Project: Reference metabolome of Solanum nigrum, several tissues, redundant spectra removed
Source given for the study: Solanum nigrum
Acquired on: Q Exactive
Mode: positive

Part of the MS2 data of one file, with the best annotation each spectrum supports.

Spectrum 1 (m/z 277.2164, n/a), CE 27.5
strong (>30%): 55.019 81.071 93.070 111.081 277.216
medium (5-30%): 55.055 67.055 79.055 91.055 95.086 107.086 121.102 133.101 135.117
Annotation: Composition C18H29O2+; not identified further. Confidence 1.00.
Peak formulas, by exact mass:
55.019 C3H3O+
55.055 C4H7+
67.055 C5H7+
79.055 C6H7+
81.071 C6H9+
91.055 C7H7+
93.070 C7H9+
95.086 C7H11+
107.086 C8H11+
111.081 C7H11O+
121.102 C9H13+
133.101 C10H13+
135.117 C10H15+
277.216 C18H29O2+ precursor

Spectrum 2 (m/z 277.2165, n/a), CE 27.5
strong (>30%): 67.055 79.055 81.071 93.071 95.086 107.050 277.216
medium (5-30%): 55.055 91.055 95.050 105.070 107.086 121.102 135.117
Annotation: Composition C18H29O2+; not identified further. Confidence 1.00.
Peak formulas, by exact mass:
55.055 C4H7+
67.055 C5H7+
79.055 C6H7+
81.071 C6H9+
91.055 C7H7+
93.071 C7H9+
95.050 C6H7O+
95.086 C7H11+
105.070 C8H9+
107.050 C7H7O+
107.086 C8H11+
121.102 C9H13+
135.117 C10H15+
277.216 C18H29O2+ precursor

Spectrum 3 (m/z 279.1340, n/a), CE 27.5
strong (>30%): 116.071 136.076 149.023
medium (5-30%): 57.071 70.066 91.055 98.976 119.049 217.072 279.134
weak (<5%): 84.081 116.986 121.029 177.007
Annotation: [M+H]+ of C14H18N2O4. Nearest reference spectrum tyrosyl-proline, NC(Cc1ccc(O)cc1)C(=O)N1CCCC1C(=O)O; the fit is partial, so an isomer is as likely. (Organic acids and derivatives / Carboxylic acids and derivatives).
Peak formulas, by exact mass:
70.066 C4H8N+
91.055 C7H7+
116.071 C5H10NO2+
119.049 C8H7O+
136.076 C8H10NO+
149.023 C8H5O3+
279.134 C14H19N2O4+ precursor

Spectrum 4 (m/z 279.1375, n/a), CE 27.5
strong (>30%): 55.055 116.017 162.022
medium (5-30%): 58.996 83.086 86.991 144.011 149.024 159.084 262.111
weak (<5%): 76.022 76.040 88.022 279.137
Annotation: Composition C11H23N2O4S+; not identified further. Likely class: Carboxylic acids and derivatives. Confidence 0.99.
Peak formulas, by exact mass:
55.055 C4H7+
58.996 C2H3S+
76.022 C2H6NS+
83.086 C6H11+
86.991 C3H3OS+
116.017 C4H6NOS+
144.011 C5H6NO2S+
149.024 C8H5O3+
159.084 C8H15OS+
162.022 C5H8NO3S+
262.111 C11H20NO4S+
279.137 C11H23N2O4S+ precursor

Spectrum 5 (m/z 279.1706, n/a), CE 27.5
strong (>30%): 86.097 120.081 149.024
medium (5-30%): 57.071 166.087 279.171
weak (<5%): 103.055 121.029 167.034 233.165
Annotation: Ion C15H23N2O3+, likely [M+H]+ of C15H22N2O3; structure open. Likely class: Carboxylic acids and derivatives. Confidence 0.98.
Peak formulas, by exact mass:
57.071 C4H9+
86.097 C5H12N+
120.081 C8H10N+
149.024 C8H5O3+
166.087 C9H12NO2+
279.171 C15H23N2O3+ precursor
Structure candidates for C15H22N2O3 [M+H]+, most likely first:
0.17 H-Ile-Phe, CCC(C)C(N)C(=O)NC(Cc1ccccc1)C(=O)O
0.06 H-Leu-Phe-OH, CC(C)CC(N)C(=O)NC(Cc1ccccc1)C(=O)O
0.77 not listed

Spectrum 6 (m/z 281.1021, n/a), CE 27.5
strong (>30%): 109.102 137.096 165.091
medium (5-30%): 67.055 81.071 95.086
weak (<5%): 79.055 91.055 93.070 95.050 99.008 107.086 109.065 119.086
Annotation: Ion C14H17O6+, likely [M+H]+ of C14H16O6; structure open. Confidence 0.87.
Peak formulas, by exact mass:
67.055 C5H7+
81.071 C6H9+
95.086 C7H11+
109.102 C8H13+
137.096 C9H13O+
165.091 C10H13O2+

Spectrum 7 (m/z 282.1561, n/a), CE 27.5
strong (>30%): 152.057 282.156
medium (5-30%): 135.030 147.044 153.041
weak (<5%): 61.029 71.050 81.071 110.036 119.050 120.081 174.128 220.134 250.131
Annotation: Ion C12H20N5O3+, likely [M+H]+ of C12H19N5O3; structure open. Likely class: Imidazopyrimidines. Confidence 0.98.
Peak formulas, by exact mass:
81.071 C6H9+
135.030 C5H3N4O+
147.044 C9H7O2+
152.057 C5H6N5O+
153.041 C5H5N4O2+
282.156 C12H20N5O3+ precursor

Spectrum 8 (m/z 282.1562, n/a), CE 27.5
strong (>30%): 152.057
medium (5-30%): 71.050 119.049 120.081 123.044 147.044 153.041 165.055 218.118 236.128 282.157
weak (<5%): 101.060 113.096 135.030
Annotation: Ion C12H20N5O3+, likely [M+H]+ of C12H19N5O3; structure open. Likely class: Imidazopyrimidines. Confidence 0.93.
Peak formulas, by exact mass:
71.050 C4H7O+
101.060 C5H9O2+
113.096 C7H13O+
119.049 C8H7O+
120.081 C8H10N+
123.044 C7H7O2+
135.030 C5H3N4O+
147.044 C9H7O2+
152.057 C5H6N5O+
153.041 C5H5N4O2+
165.055 C9H9O3+
236.128 C11H16N4O2+•
282.157 C12H20N5O3+ precursor

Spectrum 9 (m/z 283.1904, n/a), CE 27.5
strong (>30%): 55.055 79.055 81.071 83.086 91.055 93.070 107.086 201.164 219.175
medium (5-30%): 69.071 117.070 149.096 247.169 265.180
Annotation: Composition C16H27O4+; not identified further. Confidence 0.99.
Peak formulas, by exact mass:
55.055 C4H7+
69.071 C5H9+
79.055 C6H7+
81.071 C6H9+
83.086 C6H11+
91.055 C7H7+
93.070 C7H9+
107.086 C8H11+
117.070 C9H9+
149.096 C10H13O+
201.164 C15H21+
219.175 C15H23O+
247.169 C16H23O2+
265.180 C16H25O3+

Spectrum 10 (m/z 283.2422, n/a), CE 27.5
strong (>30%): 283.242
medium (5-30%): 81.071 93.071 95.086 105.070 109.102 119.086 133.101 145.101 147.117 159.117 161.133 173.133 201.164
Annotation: Composition C21H31+; not identified further. Confidence 0.95.
Peak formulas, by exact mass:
81.071 C6H9+
93.071 C7H9+
95.086 C7H11+
105.070 C8H9+
109.102 C8H13+
119.086 C9H11+
133.101 C10H13+
145.101 C11H13+
147.117 C11H15+
159.117 C12H15+
161.133 C12H17+
173.133 C13H17+
201.164 C15H21+
283.242 C21H31+ precursor
Structure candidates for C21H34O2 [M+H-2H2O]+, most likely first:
0.16 C=CC1CCC2C3C(O)CC4CC(O)CCC4(C)C3CCC12C
0.09 C=CC1CCC2C3CCC4CC(O)CCC4(C)C3CC(O)C12C
0.75 not listed

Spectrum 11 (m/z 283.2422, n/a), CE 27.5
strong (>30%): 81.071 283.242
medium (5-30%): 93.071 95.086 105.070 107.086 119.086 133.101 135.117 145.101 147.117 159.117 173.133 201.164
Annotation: Composition C21H31+; not identified further. Confidence 0.95.
Peak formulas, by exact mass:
81.071 C6H9+
93.071 C7H9+
95.086 C7H11+
105.070 C8H9+
107.086 C8H11+
119.086 C9H11+
133.101 C10H13+
135.117 C10H15+
145.101 C11H13+
147.117 C11H15+
159.117 C12H15+
173.133 C13H17+
201.164 C15H21+
283.242 C21H31+ precursor
Structure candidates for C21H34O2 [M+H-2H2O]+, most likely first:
0.16 C=CC1CCC2C3C(O)CC4CC(O)CCC4(C)C3CCC12C
0.09 C=CC1CCC2C3CCC4CC(O)CCC4(C)C3CC(O)C12C
0.75 not listed

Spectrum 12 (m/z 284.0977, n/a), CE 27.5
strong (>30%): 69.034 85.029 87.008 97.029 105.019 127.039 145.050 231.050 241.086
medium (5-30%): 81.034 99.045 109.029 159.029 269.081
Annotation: Ion C9H18NO9+, likely [M+NH4]+ of C9H14O9; structure open. Confidence 0.96.
Peak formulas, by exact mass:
69.034 C4H5O+
81.034 C5H5O+
85.029 C4H5O2+
87.008 C3H3O3+
97.029 C5H5O2+
99.045 C5H7O2+
105.019 C3H5O4+
109.029 C6H5O2+
127.039 C6H7O3+
145.050 C6H9O4+
159.029 C6H7O5+
231.050 C9H11O7+
Structure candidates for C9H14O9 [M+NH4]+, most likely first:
0.38 O=C(O)CC(=O)OCC1OC(O)C(O)C(O)C1O
0.62 not listed

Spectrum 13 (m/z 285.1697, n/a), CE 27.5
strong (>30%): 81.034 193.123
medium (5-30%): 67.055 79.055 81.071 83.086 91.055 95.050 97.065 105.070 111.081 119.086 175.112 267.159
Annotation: Ion C15H25O5+, likely [M+H]+ of C15H24O5; structure open. Likely class: Fatty Acyls. Confidence 0.72.
Peak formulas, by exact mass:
67.055 C5H7+
79.055 C6H7+
81.034 C5H5O+
81.071 C6H9+
83.086 C6H11+
91.055 C7H7+
95.050 C6H7O+
97.065 C6H9O+
105.070 C8H9+
111.081 C7H11O+
119.086 C9H11+
175.112 C12H15O+
193.123 C12H17O2+
267.159 C15H23O4+
Structure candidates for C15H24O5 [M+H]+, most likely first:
0.11 O=C(CCCCCCCc1ccco1)OCC(O)CO (in silico)
0.10 CCC=CCC1C(=O)CCC1CC(=O)OCC(O)CO
0.79 not listed

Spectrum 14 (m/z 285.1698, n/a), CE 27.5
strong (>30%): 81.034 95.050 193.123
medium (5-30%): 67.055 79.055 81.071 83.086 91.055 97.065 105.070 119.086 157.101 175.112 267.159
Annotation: Ion C15H25O5+, likely [M+H]+ of C15H24O5; structure open. Likely class: Fatty Acyls. Confidence 0.71.
Peak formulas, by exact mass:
67.055 C5H7+
79.055 C6H7+
81.034 C5H5O+
81.071 C6H9+
83.086 C6H11+
91.055 C7H7+
95.050 C6H7O+
97.065 C6H9O+
105.070 C8H9+
119.086 C9H11+
157.101 C12H13+
175.112 C12H15O+
193.123 C12H17O2+
267.159 C15H23O4+
Structure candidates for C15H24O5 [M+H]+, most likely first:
0.11 O=C(CCCCCCCc1ccco1)OCC(O)CO (in silico)
0.10 CCC=CCC1C(=O)CCC1CC(=O)OCC(O)CO
0.79 not listed

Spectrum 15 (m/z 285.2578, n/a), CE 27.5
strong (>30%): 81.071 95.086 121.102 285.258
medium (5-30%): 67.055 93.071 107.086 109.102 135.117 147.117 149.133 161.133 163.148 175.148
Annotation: Composition C21H33+; not identified further. Confidence 1.00.
Peak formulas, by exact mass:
67.055 C5H7+
81.071 C6H9+
93.071 C7H9+
95.086 C7H11+
107.086 C8H11+
109.102 C8H13+
121.102 C9H13+
135.117 C10H15+
147.117 C11H15+
149.133 C11H17+
161.133 C12H17+
163.148 C12H19+
175.148 C13H19+
285.258 C21H33+ precursor
Structure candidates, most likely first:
0.30 pregnanediol, CC(O)C1CCC2C3CCC4CC(O)CCC4(C)C3CCC12C as [M+H-2H2O]+
0.06 C=C1CCC(=CC=C2CCCC3(C)C(C)CCC23)CC1C as [M+H]+
0.03 bolasterone m, CC1CC2CC(O)CCC2(C)C2CCC3(C)C(CCC3(C)O)C12 as [M+H-2H2O]+
0.61 not listed

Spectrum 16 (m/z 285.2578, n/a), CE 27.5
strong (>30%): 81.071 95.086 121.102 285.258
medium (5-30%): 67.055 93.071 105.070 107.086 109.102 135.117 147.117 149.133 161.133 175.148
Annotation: Composition C21H33+; not identified further. Confidence 1.00.
Peak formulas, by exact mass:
67.055 C5H7+
81.071 C6H9+
93.071 C7H9+
95.086 C7H11+
105.070 C8H9+
107.086 C8H11+
109.102 C8H13+
121.102 C9H13+
135.117 C10H15+
147.117 C11H15+
149.133 C11H17+
161.133 C12H17+
175.148 C13H19+
285.258 C21H33+ precursor
Structure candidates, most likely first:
0.30 pregnanediol, CC(O)C1CCC2C3CCC4CC(O)CCC4(C)C3CCC12C as [M+H-2H2O]+
0.06 C=C1CCC(=CC=C2CCCC3(C)C(C)CCC23)CC1C as [M+H]+
0.03 bolasterone m, CC1CC2CC(O)CCC2(C)C2CCC3(C)C(CCC3(C)O)C12 as [M+H-2H2O]+
0.61 not listed

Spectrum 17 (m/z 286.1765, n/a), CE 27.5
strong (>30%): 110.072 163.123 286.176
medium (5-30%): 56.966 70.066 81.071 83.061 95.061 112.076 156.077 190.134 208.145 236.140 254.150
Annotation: Ion C13H24N3O4+, likely [M+H]+ of C13H23N3O4; structure open. Likely class: Carboxylic acids and derivatives. Confidence 0.80.
Peak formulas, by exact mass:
70.066 C4H8N+
81.071 C6H9+
83.061 C4H7N2+
95.061 C5H7N2+
110.072 C5H8N3+
156.077 C6H10N3O2+
163.123 C10H15N2+
190.134 C11H16N3+
208.145 C11H18N3O+
236.140 C12H18N3O2+
254.150 C12H20N3O3+
286.176 C13H24N3O4+ precursor

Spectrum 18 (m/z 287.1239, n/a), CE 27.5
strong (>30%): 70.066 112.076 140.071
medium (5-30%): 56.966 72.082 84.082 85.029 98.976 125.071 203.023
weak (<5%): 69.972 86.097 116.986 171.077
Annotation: Ion C12H19N2O6+, likely [M+H]+ of C12H18N2O6; structure open. Likely class: Carboxylic acids and derivatives. Confidence 0.95.
Peak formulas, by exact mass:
70.066 C4H8N+
72.082 C4H10N+
84.082 C5H10N+
85.029 C4H5O2+
112.076 C6H10NO+
125.071 C6H9N2O+
140.071 C7H10NO2+
171.077 C7H11N2O3+
Structure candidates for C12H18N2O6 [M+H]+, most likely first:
0.10 CC(=O)N1CCCC1C(=O)NC(CCC(=O)O)C(=O)O (in silico)
0.90 not listed

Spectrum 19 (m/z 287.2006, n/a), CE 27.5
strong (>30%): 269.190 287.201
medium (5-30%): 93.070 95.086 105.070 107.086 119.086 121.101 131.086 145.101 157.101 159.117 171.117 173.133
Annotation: Composition C19H27O2+; not identified further. Confidence 1.00.
Peak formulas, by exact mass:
93.070 C7H9+
95.086 C7H11+
105.070 C8H9+
107.086 C8H11+
119.086 C9H11+
121.101 C9H13+
131.086 C10H11+
145.101 C11H13+
157.101 C12H13+
159.117 C12H15+
171.117 C13H15+
173.133 C13H17+
269.190 C19H25O+
287.201 C19H27O2+ precursor

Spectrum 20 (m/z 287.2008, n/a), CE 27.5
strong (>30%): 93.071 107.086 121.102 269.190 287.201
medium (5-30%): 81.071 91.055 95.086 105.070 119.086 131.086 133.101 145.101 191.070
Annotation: Composition C19H27O2+; not identified further. Confidence 1.00.
Peak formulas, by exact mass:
81.071 C6H9+
91.055 C7H7+
93.071 C7H9+
95.086 C7H11+
105.070 C8H9+
107.086 C8H11+
119.086 C9H11+
121.102 C9H13+
131.086 C10H11+
133.101 C10H13+
145.101 C11H13+
269.190 C19H25O+
287.201 C19H27O2+ precursor

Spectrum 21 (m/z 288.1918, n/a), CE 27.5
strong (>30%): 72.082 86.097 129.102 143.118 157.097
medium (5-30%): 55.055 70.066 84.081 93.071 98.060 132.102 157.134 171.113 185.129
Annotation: Ion C13H26N3O4+, likely [M+H]+ of C13H25N3O4; structure open. Likely class: Carboxylic acids and derivatives. Confidence 0.95.
Peak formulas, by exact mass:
55.055 C4H7+
70.066 C4H8N+
72.082 C4H10N+
84.081 C5H10N+
86.097 C5H12N+
93.071 C7H9+
98.060 C5H8NO+
129.102 C6H13N2O+
132.102 C6H14NO2+
143.118 C7H15N2O+
157.097 C7H13N2O2+
157.134 C8H17N2O+
171.113 C8H15N2O2+
185.129 C9H17N2O2+
Structure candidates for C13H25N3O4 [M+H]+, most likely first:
0.32 Gly-Val-Leu, CC(C)CC(NC(=O)C(NC(=O)CN)C(C)C)C(=O)O
0.07 Gly-Val-Ile, CCC(C)C(NC(=O)C(NC(=O)CN)C(C)C)C(=O)O
0.61 not listed

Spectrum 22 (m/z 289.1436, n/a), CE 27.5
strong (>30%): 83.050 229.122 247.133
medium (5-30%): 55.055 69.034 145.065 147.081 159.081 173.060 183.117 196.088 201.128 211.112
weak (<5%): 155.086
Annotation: Composition C17H21O4+; not identified further. Likely class: Prenol lipids. Confidence 1.00.
Peak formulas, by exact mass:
55.055 C4H7+
69.034 C4H5O+
83.050 C5H7O+
145.065 C10H9O+
147.081 C10H11O+
155.086 C12H11+
159.081 C11H11O+
173.060 C11H9O2+
183.117 C14H15+
201.128 C14H17O+
211.112 C15H15O+
229.122 C15H17O2+
247.133 C15H19O3+

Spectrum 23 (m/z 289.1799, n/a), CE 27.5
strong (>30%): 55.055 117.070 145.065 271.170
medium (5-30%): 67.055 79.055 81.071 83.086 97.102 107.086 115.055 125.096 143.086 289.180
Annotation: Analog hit: FA 18:4;O | [M+H]+ | delta -4.0313 | -H4. Likely C18H24O3, observed as [M+H]+. Suggests four fewer hydrogens (two more double bonds or rings). The scaffold is a hypothesis.
Peak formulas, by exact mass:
55.055 C4H7+
67.055 C5H7+
79.055 C6H7+
81.071 C6H9+
83.086 C6H11+
97.102 C7H13+
107.086 C8H11+
115.055 C9H7+
117.070 C9H9+
125.096 C8H13O+
143.086 C11H11+
145.065 C10H9O+
271.170 C18H23O2+
289.180 C18H25O3+ precursor

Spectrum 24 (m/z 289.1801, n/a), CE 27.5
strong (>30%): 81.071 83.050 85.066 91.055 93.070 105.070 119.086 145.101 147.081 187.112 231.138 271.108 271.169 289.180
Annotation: Composition C18H25O3+; not identified further. Confidence 1.00.
Peak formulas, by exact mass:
81.071 C6H9+
83.050 C5H7O+
85.066 C5H9O+
91.055 C7H7+
93.070 C7H9+
105.070 C8H9+
119.086 C9H11+
145.101 C11H13+
147.081 C10H11O+
187.112 C13H15O+
231.138 C15H19O2+
271.169 C18H23O2+
289.180 C18H25O3+ precursor

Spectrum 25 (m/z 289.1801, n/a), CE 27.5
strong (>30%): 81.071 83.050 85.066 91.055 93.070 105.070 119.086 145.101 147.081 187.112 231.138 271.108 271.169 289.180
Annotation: Composition C18H25O3+; not identified further. Confidence 1.00.
Peak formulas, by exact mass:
81.071 C6H9+
83.050 C5H7O+
85.066 C5H9O+
91.055 C7H7+
93.070 C7H9+
105.070 C8H9+
119.086 C9H11+
145.101 C11H13+
147.081 C10H11O+
187.112 C13H15O+
231.138 C15H19O2+
271.169 C18H23O2+
289.180 C18H25O3+ precursor

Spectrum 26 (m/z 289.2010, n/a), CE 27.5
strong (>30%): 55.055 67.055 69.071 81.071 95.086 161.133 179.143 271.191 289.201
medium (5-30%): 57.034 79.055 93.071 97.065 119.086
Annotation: Ion C15H29O5+, likely [M+H]+ of C15H28O5; structure open. Confidence 0.83.
Peak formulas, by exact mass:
55.055 C4H7+
57.034 C3H5O+
67.055 C5H7+
69.071 C5H9+
79.055 C6H7+
81.071 C6H9+
93.071 C7H9+
95.086 C7H11+
97.065 C6H9O+
119.086 C9H11+
161.133 C12H17+
179.143 C12H19O+
271.191 C15H27O4+
289.201 C15H29O5+ precursor

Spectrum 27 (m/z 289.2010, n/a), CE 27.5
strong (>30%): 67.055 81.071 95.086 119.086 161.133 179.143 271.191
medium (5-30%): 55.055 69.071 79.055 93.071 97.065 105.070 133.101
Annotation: Ion C15H29O5+, likely [M+H]+ of C15H28O5; structure open. Confidence 0.83.
Peak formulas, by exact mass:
55.055 C4H7+
67.055 C5H7+
69.071 C5H9+
79.055 C6H7+
81.071 C6H9+
93.071 C7H9+
95.086 C7H11+
97.065 C6H9O+
105.070 C8H9+
119.086 C9H11+
133.101 C10H13+
161.133 C12H17+
179.143 C12H19O+
271.191 C15H27O4+

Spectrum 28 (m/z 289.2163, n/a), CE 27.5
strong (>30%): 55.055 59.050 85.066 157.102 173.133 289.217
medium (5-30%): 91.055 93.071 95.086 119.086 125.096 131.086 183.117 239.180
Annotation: Composition C19H29O2+; not identified further. Confidence 1.00.
Peak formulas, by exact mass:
55.055 C4H7+
59.050 C3H7O+
85.066 C5H9O+
91.055 C7H7+
93.071 C7H9+
95.086 C7H11+
119.086 C9H11+
125.096 C8H13O+
131.086 C10H11+
157.102 C12H13+
173.133 C13H17+
239.180 C18H23+
289.217 C19H29O2+ precursor

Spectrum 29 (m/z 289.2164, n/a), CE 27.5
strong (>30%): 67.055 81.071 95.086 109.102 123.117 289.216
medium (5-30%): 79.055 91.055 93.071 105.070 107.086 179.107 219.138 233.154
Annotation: Composition C19H29O2+; not identified further. Confidence 1.00.
Peak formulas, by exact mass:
67.055 C5H7+
79.055 C6H7+
81.071 C6H9+
91.055 C7H7+
93.071 C7H9+
95.086 C7H11+
105.070 C8H9+
107.086 C8H11+
109.102 C8H13+
123.117 C9H15+
179.107 C11H15O2+
219.138 C14H19O2+
233.154 C15H21O2+
289.216 C19H29O2+ precursor

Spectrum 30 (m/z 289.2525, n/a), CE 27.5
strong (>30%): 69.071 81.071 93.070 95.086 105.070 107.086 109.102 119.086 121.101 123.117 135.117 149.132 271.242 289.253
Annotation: Composition C20H33O+; not identified further. Confidence 1.00.
Peak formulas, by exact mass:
69.071 C5H9+
81.071 C6H9+
93.070 C7H9+
95.086 C7H11+
105.070 C8H9+
107.086 C8H11+
109.102 C8H13+
119.086 C9H11+
121.101 C9H13+
123.117 C9H15+
135.117 C10H15+
149.132 C11H17+
271.242 C20H31+
289.253 C20H33O+ precursor

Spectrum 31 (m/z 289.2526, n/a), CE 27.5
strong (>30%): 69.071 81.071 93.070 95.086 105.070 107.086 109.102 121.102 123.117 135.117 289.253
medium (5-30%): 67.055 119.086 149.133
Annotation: Composition C20H33O+; not identified further. Confidence 1.00.
Peak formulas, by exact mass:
67.055 C5H7+
69.071 C5H9+
81.071 C6H9+
93.070 C7H9+
95.086 C7H11+
105.070 C8H9+
107.086 C8H11+
109.102 C8H13+
119.086 C9H11+
121.102 C9H13+
123.117 C9H15+
135.117 C10H15+
149.133 C11H17+
289.253 C20H33O+ precursor

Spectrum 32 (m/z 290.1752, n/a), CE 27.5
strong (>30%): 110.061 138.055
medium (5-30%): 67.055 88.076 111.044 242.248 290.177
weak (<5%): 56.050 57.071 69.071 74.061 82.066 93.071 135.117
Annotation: Composition C17H24NO3+; not identified further. Confidence 1.00.
Peak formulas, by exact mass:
56.050 C3H6N+
67.055 C5H7+
88.076 C4H10NO+
110.061 C6H8NO+
111.044 C6H7O2+
138.055 C7H8NO2+
290.177 C17H24NO3+ precursor

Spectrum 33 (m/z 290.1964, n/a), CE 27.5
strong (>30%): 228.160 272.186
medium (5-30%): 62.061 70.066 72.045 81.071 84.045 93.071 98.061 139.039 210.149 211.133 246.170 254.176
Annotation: Ion C14H28NO5+, likely [M+H]+ of C14H27NO5; structure open. Confidence 0.94.
Peak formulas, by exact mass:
62.061 C2H8NO+
70.066 C4H8N+
72.045 C3H6NO+
81.071 C6H9+
84.045 C4H6NO+
93.071 C7H9+
98.061 C5H8NO+
139.039 C7H7O3+
210.149 C12H20NO2+
211.133 C12H19O3+
228.160 C12H22NO3+
246.170 C12H24NO4+
254.176 C14H24NO3+
272.186 C14H26NO4+
